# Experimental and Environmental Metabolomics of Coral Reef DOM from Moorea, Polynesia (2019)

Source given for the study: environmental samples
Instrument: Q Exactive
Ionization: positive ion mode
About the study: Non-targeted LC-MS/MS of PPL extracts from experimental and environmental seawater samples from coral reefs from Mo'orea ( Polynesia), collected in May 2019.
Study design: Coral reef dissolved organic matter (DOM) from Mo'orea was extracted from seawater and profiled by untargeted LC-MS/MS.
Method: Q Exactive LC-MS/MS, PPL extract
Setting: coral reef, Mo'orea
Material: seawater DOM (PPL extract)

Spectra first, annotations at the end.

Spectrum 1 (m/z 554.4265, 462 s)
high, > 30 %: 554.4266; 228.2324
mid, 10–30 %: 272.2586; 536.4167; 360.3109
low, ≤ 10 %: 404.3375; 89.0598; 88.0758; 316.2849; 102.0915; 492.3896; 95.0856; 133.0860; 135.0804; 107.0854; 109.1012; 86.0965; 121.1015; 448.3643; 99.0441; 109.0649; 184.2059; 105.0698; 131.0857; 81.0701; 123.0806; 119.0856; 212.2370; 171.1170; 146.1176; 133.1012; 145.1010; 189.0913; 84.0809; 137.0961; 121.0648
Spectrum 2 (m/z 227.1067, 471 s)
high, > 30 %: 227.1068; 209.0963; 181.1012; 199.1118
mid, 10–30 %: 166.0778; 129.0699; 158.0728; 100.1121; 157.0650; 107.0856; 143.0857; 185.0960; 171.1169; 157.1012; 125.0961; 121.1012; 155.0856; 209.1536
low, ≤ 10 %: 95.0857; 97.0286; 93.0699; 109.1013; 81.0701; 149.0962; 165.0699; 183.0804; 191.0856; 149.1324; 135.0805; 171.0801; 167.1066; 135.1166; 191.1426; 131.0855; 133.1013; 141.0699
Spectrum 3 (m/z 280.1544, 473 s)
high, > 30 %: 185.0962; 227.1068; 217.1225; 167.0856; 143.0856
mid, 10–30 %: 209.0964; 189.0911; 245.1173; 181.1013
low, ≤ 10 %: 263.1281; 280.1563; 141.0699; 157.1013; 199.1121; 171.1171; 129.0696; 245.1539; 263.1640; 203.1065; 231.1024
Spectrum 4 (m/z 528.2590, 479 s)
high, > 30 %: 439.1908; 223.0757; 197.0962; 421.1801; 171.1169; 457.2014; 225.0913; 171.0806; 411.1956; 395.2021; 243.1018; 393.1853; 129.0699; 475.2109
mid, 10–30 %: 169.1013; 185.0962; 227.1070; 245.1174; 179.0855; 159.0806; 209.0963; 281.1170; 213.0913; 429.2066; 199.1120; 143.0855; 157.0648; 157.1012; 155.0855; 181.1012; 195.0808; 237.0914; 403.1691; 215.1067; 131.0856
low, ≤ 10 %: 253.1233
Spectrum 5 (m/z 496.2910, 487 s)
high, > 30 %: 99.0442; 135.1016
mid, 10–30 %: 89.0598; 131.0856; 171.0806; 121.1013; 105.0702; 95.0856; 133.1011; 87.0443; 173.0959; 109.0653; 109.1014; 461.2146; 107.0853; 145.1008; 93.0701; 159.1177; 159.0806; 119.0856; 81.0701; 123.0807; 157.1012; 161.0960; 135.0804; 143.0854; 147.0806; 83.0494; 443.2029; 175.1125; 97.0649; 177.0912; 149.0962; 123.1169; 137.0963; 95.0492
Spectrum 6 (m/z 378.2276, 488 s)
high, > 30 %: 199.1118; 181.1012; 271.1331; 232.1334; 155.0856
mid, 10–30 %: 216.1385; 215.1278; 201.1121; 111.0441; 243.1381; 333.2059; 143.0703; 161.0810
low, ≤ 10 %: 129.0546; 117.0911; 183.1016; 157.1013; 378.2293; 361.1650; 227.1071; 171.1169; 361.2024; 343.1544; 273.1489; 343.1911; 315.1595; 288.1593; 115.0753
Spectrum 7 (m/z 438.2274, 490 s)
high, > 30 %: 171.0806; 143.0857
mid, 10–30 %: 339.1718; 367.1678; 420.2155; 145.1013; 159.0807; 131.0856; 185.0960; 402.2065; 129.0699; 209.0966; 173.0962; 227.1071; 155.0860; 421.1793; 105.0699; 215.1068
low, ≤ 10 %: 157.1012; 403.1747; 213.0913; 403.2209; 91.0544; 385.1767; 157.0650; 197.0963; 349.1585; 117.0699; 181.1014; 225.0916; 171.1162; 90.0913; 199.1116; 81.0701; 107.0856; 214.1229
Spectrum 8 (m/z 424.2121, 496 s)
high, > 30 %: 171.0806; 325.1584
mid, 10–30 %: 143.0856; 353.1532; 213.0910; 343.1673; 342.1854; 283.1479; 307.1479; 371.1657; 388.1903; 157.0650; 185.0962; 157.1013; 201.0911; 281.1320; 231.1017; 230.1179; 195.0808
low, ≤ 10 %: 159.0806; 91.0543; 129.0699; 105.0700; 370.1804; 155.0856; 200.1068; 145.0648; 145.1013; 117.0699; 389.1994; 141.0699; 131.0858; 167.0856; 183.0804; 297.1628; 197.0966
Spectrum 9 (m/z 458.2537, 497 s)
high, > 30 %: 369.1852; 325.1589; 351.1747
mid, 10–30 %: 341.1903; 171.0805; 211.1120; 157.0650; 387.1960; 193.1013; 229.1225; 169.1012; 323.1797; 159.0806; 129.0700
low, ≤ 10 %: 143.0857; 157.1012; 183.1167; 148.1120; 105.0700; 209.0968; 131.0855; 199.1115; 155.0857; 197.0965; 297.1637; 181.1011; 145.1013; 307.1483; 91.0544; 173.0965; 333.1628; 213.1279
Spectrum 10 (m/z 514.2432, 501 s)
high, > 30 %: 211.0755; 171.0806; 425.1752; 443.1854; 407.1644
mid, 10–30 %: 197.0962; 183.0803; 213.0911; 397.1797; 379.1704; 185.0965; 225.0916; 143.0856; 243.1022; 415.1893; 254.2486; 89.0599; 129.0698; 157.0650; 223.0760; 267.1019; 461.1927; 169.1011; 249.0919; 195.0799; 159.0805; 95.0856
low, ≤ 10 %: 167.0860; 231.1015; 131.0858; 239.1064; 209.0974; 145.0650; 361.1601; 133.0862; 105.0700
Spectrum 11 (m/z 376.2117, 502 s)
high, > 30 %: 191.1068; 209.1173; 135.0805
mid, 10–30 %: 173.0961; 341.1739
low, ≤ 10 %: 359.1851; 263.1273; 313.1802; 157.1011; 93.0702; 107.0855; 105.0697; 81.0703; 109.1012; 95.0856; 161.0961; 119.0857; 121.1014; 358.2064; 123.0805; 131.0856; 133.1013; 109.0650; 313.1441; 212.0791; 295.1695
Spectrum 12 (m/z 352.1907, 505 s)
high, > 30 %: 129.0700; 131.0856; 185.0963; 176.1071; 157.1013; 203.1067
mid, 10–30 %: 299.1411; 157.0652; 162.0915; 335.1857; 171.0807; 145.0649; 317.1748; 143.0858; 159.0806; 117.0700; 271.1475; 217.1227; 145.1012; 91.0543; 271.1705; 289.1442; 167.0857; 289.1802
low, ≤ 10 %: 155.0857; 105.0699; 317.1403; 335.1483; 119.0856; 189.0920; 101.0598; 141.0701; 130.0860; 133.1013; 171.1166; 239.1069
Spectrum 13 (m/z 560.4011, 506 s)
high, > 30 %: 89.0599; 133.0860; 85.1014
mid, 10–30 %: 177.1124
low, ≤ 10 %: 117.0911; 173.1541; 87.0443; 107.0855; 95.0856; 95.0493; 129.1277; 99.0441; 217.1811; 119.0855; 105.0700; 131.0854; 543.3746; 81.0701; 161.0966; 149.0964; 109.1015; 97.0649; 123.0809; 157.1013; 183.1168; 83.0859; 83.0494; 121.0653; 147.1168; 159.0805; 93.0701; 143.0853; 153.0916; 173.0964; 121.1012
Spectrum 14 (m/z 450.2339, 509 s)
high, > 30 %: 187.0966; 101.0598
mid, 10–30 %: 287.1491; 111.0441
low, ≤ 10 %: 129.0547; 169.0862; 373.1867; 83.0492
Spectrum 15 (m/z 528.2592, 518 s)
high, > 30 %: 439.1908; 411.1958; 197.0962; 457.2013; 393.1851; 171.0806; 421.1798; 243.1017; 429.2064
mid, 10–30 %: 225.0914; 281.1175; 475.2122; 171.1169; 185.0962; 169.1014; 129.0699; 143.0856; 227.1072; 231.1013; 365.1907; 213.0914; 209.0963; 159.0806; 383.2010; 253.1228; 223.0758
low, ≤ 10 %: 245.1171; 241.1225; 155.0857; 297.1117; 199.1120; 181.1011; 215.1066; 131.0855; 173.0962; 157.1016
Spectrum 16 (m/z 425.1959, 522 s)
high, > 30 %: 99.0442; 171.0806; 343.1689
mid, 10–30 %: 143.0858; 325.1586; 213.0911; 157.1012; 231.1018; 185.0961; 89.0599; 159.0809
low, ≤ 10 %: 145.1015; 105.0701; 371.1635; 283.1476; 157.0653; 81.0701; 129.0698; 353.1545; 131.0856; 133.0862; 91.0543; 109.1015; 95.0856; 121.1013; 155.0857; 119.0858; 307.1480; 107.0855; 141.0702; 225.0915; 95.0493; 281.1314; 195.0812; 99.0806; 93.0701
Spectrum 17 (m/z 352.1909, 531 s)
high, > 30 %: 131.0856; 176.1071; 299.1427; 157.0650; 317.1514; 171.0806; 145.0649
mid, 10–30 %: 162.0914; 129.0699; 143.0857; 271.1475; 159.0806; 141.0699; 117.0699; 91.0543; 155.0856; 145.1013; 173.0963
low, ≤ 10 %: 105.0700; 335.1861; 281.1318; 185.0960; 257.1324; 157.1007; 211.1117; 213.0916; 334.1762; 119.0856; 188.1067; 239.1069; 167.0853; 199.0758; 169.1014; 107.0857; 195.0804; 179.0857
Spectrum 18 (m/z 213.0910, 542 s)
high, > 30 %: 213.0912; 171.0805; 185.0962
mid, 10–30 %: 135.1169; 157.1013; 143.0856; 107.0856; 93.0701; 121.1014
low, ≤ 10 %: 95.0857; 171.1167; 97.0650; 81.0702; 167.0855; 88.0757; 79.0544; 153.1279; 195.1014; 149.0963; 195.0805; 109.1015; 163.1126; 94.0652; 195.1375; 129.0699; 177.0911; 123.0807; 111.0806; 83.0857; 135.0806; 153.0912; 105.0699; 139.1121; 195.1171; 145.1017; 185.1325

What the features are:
1 (554.4265): C28H60NO9+; most likely C28H59NO9 as [M+H]+. No structure assigned.
Chance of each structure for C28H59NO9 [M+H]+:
21% CCCCCCCCCCN(CCOCCOCCOCCO)CCOCCOCCOCCOCCO (in silico)
79% other
Peak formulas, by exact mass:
81.0701 C6H9+
84.0809 C5H10N+
86.0965 C5H12N+
88.0758 C4H10NO+
89.0598 C4H9O2+
95.0856 C7H11+
99.0441 C5H7O2+
102.0915 C5H12NO+
105.0698 C8H9+
107.0854 C8H11+
109.0649 C7H9O+
109.1012 C8H13+
119.0856 C9H11+
121.0648 C8H9O+
121.1015 C9H13+
123.0806 C8H11O+
131.0857 C10H11+
133.0860 C6H13O3+
133.1012 C10H13+
135.0804 C9H11O+
137.0961 C9H13O+
145.1010 C11H13+
146.1176 C7H16NO2+
171.1170 C13H15+
184.2059 C12H26N+
189.0913 C12H13O2+
212.2370 C14H30N+
228.2324 C14H30NO+
272.2586 C16H34NO2+
316.2849 C18H38NO3+
360.3109 C20H42NO4+
404.3375 C22H46NO5+
448.3643 C24H50NO6+
492.3896 C26H54NO7+ (loss of C2H6O2)
536.4167 C28H58NO8+ (loss of H2O)
554.4266 C28H60NO9+ precursor
2 (227.1067): The ion is C15H15O2+. Confidence 1.00.
Peak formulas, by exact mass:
81.0701 C6H9+
93.0699 C7H9+
95.0857 C7H11+
97.0286 C5H5O2+
107.0856 C8H11+
129.0699 C10H9+ (loss of C5H6O2)
131.0855 C10H11+ (loss of C5H4O2)
135.0805 C9H11O+ (loss of C6H4O)
141.0699 C11H9+ (loss of C4H6O2)
143.0857 C11H11+ (loss of C4H4O2)
155.0856 C12H11+ (loss of C3H4O2)
157.0650 C11H9O+ (loss of C4H6O)
157.1012 C12H13+ (loss of C3H2O2)
158.0728 C11H10O+•
165.0699 C13H9+ (loss of C2H6O2)
166.0778 C13H10+•
171.0801 C12H11O+ (loss of C3H4O)
171.1169 C13H15+ (loss of C2O2)
181.1012 C14H13+ (loss of CH2O2)
183.0804 C13H11O+ (loss of C2H4O)
185.0960 C13H13O+ (loss of C2H2O)
191.0856 C15H11+ (loss of 2 H2O)
199.1118 C14H15O+ (loss of CO)
209.0963 C15H13O+ (loss of H2O)
227.1068 C15H15O2+ precursor
3 (280.1544): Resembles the [M+NH4]+ spectrum of a known compound (C=C1C(=O)OC2C1CCC(C)C1(CCC(=O)O1)C2(C)O, m/z 298.1649); the precursor differs by -H2O. Ion formula C15H22NO4+. The formula is firmer than the structure.
Peak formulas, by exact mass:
129.0696 C10H9+
141.0699 C11H9+
143.0856 C11H11+
157.1013 C12H13+
167.0856 C13H11+
171.1171 C13H15+
181.1013 C14H13+ (loss of CH9NO4)
185.0962 C13H13O+ (loss of C2H9NO3)
189.0911 C12H13O2+ (loss of C3H9NO2)
199.1121 C14H15O+ (loss of CH7NO3)
203.1065 C13H15O2+ (loss of C2H7NO2)
209.0964 C15H13O+ (loss of H9NO3)
217.1225 C14H17O2+ (loss of CH5NO2)
227.1068 C15H15O2+ (loss of 2 H2O + NH3)
245.1173 C15H17O3+ (loss of H2O + NH3)
263.1281 C15H19O4+ (loss of NH3)
280.1563 C15H22NO4+ precursor
4 (528.2590): C29H38NO8+; most likely C29H34O8 as [M+NH4]+. No structure assigned. Confidence 0.90.
Peak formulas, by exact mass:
129.0699 C10H9+
131.0856 C10H11+
143.0855 C11H11+
155.0855 C12H11+
157.0648 C11H9O+
157.1012 C12H13+
159.0806 C11H11O+
169.1013 C13H13+
171.0806 C12H11O+
171.1169 C13H15+
179.0855 C14H11+
181.1012 C14H13+
185.0962 C13H13O+
195.0808 C14H11O+
197.0962 C14H13O+
199.1120 C14H15O+
209.0963 C15H13O+
213.0913 C14H13O2+
215.1067 C14H15O2+
223.0757 C15H11O2+
225.0913 C15H13O2+
227.1070 C15H15O2+
237.0914 C16H13O2+
243.1018 C15H15O3+
245.1174 C15H17O3+
253.1233 C17H17O2+
281.1170 C18H17O3+
393.1853 C28H25O2+
395.2021 C28H27O2+
411.1956 C28H27O3+
429.2066 C28H29O4+ (loss of CH9NO4)
439.1908 C29H27O4+ (loss of H11NO4)
457.2014 C29H29O5+ (loss of H9NO3)
475.2109 C29H31O6+ (loss of 2 H2O + NH3)
5 (496.2910): C26H42NO8+; most likely C26H38O8 as [M+NH4]+. No structure assigned. Confidence 0.92.
Chance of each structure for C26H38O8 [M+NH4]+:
20% C=C1CC2C(C)(CCC(=O)O)C(C(C)(C)O)CCC2(C)C2(C(=O)OC)C(=O)C(C)(O)C(=O)C12C
4% Atranone L, COC(=O)C1C2C(=O)C(C)CCC3(C)OC(=O)C(OC)=C(C(C)C)C3CC=C(C)C2OC1(C)O
76% other
Peak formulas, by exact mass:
81.0701 C6H9+
83.0494 C5H7O+
87.0443 C4H7O2+
89.0598 C4H9O2+
93.0701 C7H9+
95.0492 C6H7O+
95.0856 C7H11+
97.0649 C6H9O+
99.0442 C5H7O2+
105.0702 C8H9+
107.0853 C8H11+
109.0653 C7H9O+
109.1014 C8H13+
119.0856 C9H11+
121.1013 C9H13+
123.0807 C8H11O+
123.1169 C9H15+
131.0856 C10H11+
133.1011 C10H13+
135.0804 C9H11O+
135.1016 C6H15O3+
137.0963 C9H13O+
143.0854 C11H11+
145.1008 C11H13+
147.0806 C10H11O+
149.0962 C10H13O+
157.1012 C12H13+
159.0806 C11H11O+
159.1177 C12H15+
161.0960 C11H13O+
171.0806 C12H11O+
173.0959 C12H13O+
175.1125 C12H15O+
177.0912 C11H13O2+
6 (378.2276): The ion is C21H32NO5+.
Peak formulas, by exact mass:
111.0441 C6H7O2+
117.0911 C6H13O2+
129.0546 C6H9O3+
143.0703 C7H11O3+
155.0856 C12H11+
157.1013 C12H13+
161.0810 C7H13O4+
171.1169 C13H15+
181.1012 C14H13+
183.1016 C10H15O3+
199.1118 C14H15O+
201.1121 C10H17O4+
215.1278 C11H19O4+
216.1385 C14H18NO+
232.1334 C14H18NO2+
243.1381 C16H19O2+
273.1489 C17H21O3+
333.2059 C20H29O4+ (loss of CH3NO)
343.1911 C21H27O4+ (loss of H2O + NH3)
361.2024 C21H29O5+ (loss of NH3)
378.2293 C21H32NO5+ precursor
7 (438.2274): The ion is C26H32NO5+.
Peak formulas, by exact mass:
81.0701 C6H9+
90.0913 C4H12NO+
91.0544 C7H7+
105.0699 C8H9+
107.0856 C8H11+
117.0699 C9H9+
129.0699 C10H9+
131.0856 C10H11+
143.0857 C11H11+
145.1013 C11H13+
155.0860 C12H11+
157.0650 C11H9O+
157.1012 C12H13+
159.0807 C11H11O+
171.0806 C12H11O+
171.1162 C13H15+
173.0962 C12H13O+
181.1014 C14H13+
185.0960 C13H13O+
197.0963 C14H13O+
199.1116 C14H15O+
209.0966 C15H13O+
213.0913 C14H13O2+
214.1229 C14H16NO+
215.1068 C14H15O2+
225.0916 C15H13O2+
227.1071 C15H15O2+
349.1585 C26H21O+ (loss of H11NO4)
402.2065 C26H28NO3+ (loss of 2 H2O)
8 (424.2121): C25H30NO5+; most likely C25H29NO5 as [M+H]+. No structure assigned.
Peak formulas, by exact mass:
91.0543 C7H7+
105.0700 C8H9+
117.0699 C9H9+
129.0699 C10H9+
131.0858 C10H11+
141.0699 C11H9+
143.0856 C11H11+
145.0648 C10H9O+
145.1013 C11H13+
155.0856 C12H11+
157.0650 C11H9O+
157.1013 C12H13+
159.0806 C11H11O+
167.0856 C13H11+
171.0806 C12H11O+
183.0804 C13H11O+
185.0962 C13H13O+
195.0808 C14H11O+
197.0966 C14H13O+
200.1068 C13H14NO+
201.0911 C13H13O2+
213.0910 C14H13O2+
230.1179 C14H16NO2+
231.1017 C14H15O3+
281.1320 C22H17+
283.1479 C22H19+
307.1479 C24H19+
325.1584 C24H21O+ (loss of CH9NO4)
342.1854 C24H24NO+ (loss of CH6O4)
353.1532 C25H21O2+ (loss of H9NO3)
370.1804 C25H24NO2+ (loss of 3 H2O)
388.1903 C25H26NO3+ (loss of 2 H2O)
9 (458.2537): C26H36NO6+; most likely C26H32O6 as [M+NH4]+. No structure assigned.
Peak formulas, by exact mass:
105.0700 C8H9+
129.0700 C10H9+
131.0855 C10H11+
143.0857 C11H11+
155.0857 C12H11+
157.0650 C11H9O+
157.1012 C12H13+
159.0806 C11H11O+
169.1012 C13H13+
171.0805 C12H11O+
183.1167 C14H15+
193.1013 C15H13+
197.0965 C14H13O+
199.1115 C14H15O+
209.0968 C15H13O+
211.1120 C15H15O+
229.1225 C15H17O2+
297.1637 C23H21+
323.1797 C25H23+
325.1589 C24H21O+
341.1903 C25H25O+
369.1852 C26H25O2+ (loss of H11NO4)
387.1960 C26H27O3+ (loss of H9NO3)
10 (514.2432): C28H36NO8+; most likely C28H32O8 as [M+NH4]+. No structure assigned.
Peak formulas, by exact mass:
95.0856 C7H11+
105.0700 C8H9+
129.0698 C10H9+
131.0858 C10H11+
143.0856 C11H11+
145.0650 C10H9O+
157.0650 C11H9O+
159.0805 C11H11O+
167.0860 C13H11+
169.1011 C13H13+
171.0806 C12H11O+
183.0803 C13H11O+
185.0965 C13H13O+
195.0799 C14H11O+
197.0962 C14H13O+
211.0755 C14H11O2+
213.0911 C14H13O2+
223.0760 C15H11O2+
225.0916 C15H13O2+
231.1015 C14H15O3+
239.1064 C16H15O2+
243.1022 C15H15O3+
249.0919 C17H13O2+
267.1019 C17H15O3+
379.1704 C27H23O2+
397.1797 C27H25O3+
415.1893 C27H27O4+ (loss of CH9NO4)
425.1752 C28H25O4+ (loss of H11NO4)
443.1854 C28H27O5+ (loss of H9NO3)
11 (376.2117): The ion is C21H30NO5+. Class: Benzene and substituted derivatives.
Peak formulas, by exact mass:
81.0703 C6H9+
93.0702 C7H9+
105.0697 C8H9+
107.0855 C8H11+
135.0805 C9H11O+
157.1011 C12H13+
173.0961 C12H13O+
191.1068 C12H15O2+
209.1173 C12H17O3+
263.1273 C15H19O4+
313.1802 C20H25O3+ (loss of CH5NO2)
341.1739 C21H25O4+ (loss of H2O + NH3)
359.1851 C21H27O5+ (loss of NH3)
12 (352.1907): The ion is C22H26NO3+.
Peak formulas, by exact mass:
91.0543 C7H7+
101.0598 C5H9O2+
105.0699 C8H9+
117.0700 C9H9+
119.0856 C9H11+
129.0700 C10H9+
130.0860 C6H12NO2+
131.0856 C10H11+
133.1013 C10H13+
141.0701 C11H9+
143.0858 C11H11+
145.0649 C10H9O+
145.1012 C11H13+
155.0857 C12H11+
157.0652 C11H9O+
157.1013 C12H13+
159.0806 C11H11O+
162.0915 C10H12NO+
167.0857 C13H11+
171.0807 C12H11O+
171.1166 C13H15+
176.1071 C11H14NO+
185.0963 C13H13O+
189.0920 C12H13O2+
203.1067 C13H15O2+
217.1227 C14H17O2+
239.1069 C16H15O2+
271.1475 C21H19+ (loss of CH7NO3)
13 (560.4011): C26H58NO11+; most likely C26H54O11 as [M+NH4]+. No structure assigned. Class: Organooxygen compounds. Confidence 0.97.
Chance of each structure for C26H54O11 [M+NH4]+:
10% CCCCCCOCCOCCOCCOCCOCCOCCOCCOCCOCCOCCO
90% other
Peak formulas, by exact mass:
81.0701 C6H9+
85.1014 C6H13+
87.0443 C4H7O2+
89.0599 C4H9O2+
95.0493 C6H7O+
95.0856 C7H11+
99.0441 C5H7O2+
105.0700 C8H9+
107.0855 C8H11+
117.0911 C6H13O2+
119.0855 C9H11+
129.1277 C8H17O+
131.0854 C10H11+
133.0860 C6H13O3+
161.0966 C11H13O+
173.1541 C10H21O2+
177.1124 C8H17O4+
543.3746 C26H55O11+ (loss of NH3)
14 (450.2339): C20H36NO10+; most likely C20H32O10 as [M+NH4]+. No structure assigned. Class: Carboxylic acids and derivatives.
Peak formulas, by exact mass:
101.0598 C5H9O2+
111.0441 C6H7O2+
129.0547 C6H9O3+
169.0862 C9H13O3+
187.0966 C9H15O4+
287.1491 C14H23O6+
373.1867 C18H29O8+ (loss of C2H7NO2)
15 (528.2592): C29H38NO8+; most likely C29H34O8 as [M+NH4]+. No structure assigned.
Peak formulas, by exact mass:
129.0699 C10H9+
131.0855 C10H11+
143.0856 C11H11+
155.0857 C12H11+
157.1016 C12H13+
159.0806 C11H11O+
169.1014 C13H13+
171.0806 C12H11O+
171.1169 C13H15+
173.0962 C12H13O+
181.1011 C14H13+
185.0962 C13H13O+
197.0962 C14H13O+
199.1120 C14H15O+
209.0963 C15H13O+
213.0914 C14H13O2+
215.1066 C14H15O2+
223.0758 C15H11O2+
225.0914 C15H13O2+
227.1072 C15H15O2+
231.1013 C14H15O3+
241.1225 C16H17O2+
243.1017 C15H15O3+
245.1171 C15H17O3+
253.1228 C17H17O2+
281.1175 C18H17O3+
297.1117 C18H17O4+
365.1907 C27H25O+
383.2010 C27H27O2+
393.1851 C28H25O2+
411.1958 C28H27O3+
429.2064 C28H29O4+ (loss of CH9NO4)
439.1908 C29H27O4+ (loss of H11NO4)
457.2013 C29H29O5+ (loss of H9NO3)
475.2122 C29H31O6+ (loss of 2 H2O + NH3)
16 (425.1959): The ion is C25H29O6+. Confidence 0.99.
Peak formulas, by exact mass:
81.0701 C6H9+
91.0543 C7H7+
93.0701 C7H9+
95.0493 C6H7O+
95.0856 C7H11+
99.0442 C5H7O2+
99.0806 C6H11O+
105.0701 C8H9+
107.0855 C8H11+
109.1015 C8H13+
119.0858 C9H11+
121.1013 C9H13+
129.0698 C10H9+
131.0856 C10H11+
141.0702 C11H9+
143.0858 C11H11+
145.1015 C11H13+
155.0857 C12H11+
157.0653 C11H9O+
157.1012 C12H13+
159.0809 C11H11O+
171.0806 C12H11O+
185.0961 C13H13O+
195.0812 C14H11O+
213.0911 C14H13O2+
225.0915 C15H13O2+
231.1018 C14H15O3+
283.1476 C22H19+
307.1480 C24H19+
325.1586 C24H21O+
343.1689 C24H23O2+ (loss of CH6O4)
353.1545 C25H21O2+ (loss of H8O4)
371.1635 C25H23O3+ (loss of 3 H2O)
17 (352.1909): The ion is C22H26NO3+. Confidence 0.98.
Peak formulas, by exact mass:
91.0543 C7H7+
105.0700 C8H9+
117.0699 C9H9+
119.0856 C9H11+
129.0699 C10H9+
131.0856 C10H11+
141.0699 C11H9+
143.0857 C11H11+
145.0649 C10H9O+
145.1013 C11H13+
155.0856 C12H11+
157.0650 C11H9O+
157.1007 C12H13+
159.0806 C11H11O+
162.0914 C10H12NO+
167.0853 C13H11+
171.0806 C12H11O+
173.0963 C12H13O+
176.1071 C11H14NO+
185.0960 C13H13O+
188.1067 C12H14NO+
211.1117 C15H15O+
213.0916 C14H13O2+
239.1069 C16H15O2+
257.1324 C20H17+ (loss of C2H9NO3)
271.1475 C21H19+ (loss of CH7NO3)
281.1318 C22H17+ (loss of H9NO3)
299.1427 C22H19O+ (loss of 2 H2O + NH3)
18 (213.0910): The ion is C14H13O2+.
Peak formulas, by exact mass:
79.0544 C6H7+
81.0702 C6H9+
93.0701 C7H9+
97.0650 C6H9O+
105.0699 C8H9+
129.0699 C10H9+ (loss of C4H4O2)
143.0856 C11H11+ (loss of C3H2O2)
157.1013 C12H13+ (loss of C2O2)
167.0855 C13H11+ (loss of CH2O2)
171.0805 C12H11O+ (loss of C2H2O)
185.0962 C13H13O+ (loss of CO)
195.0805 C14H11O+ (loss of H2O)
213.0912 C14H13O2+ precursor
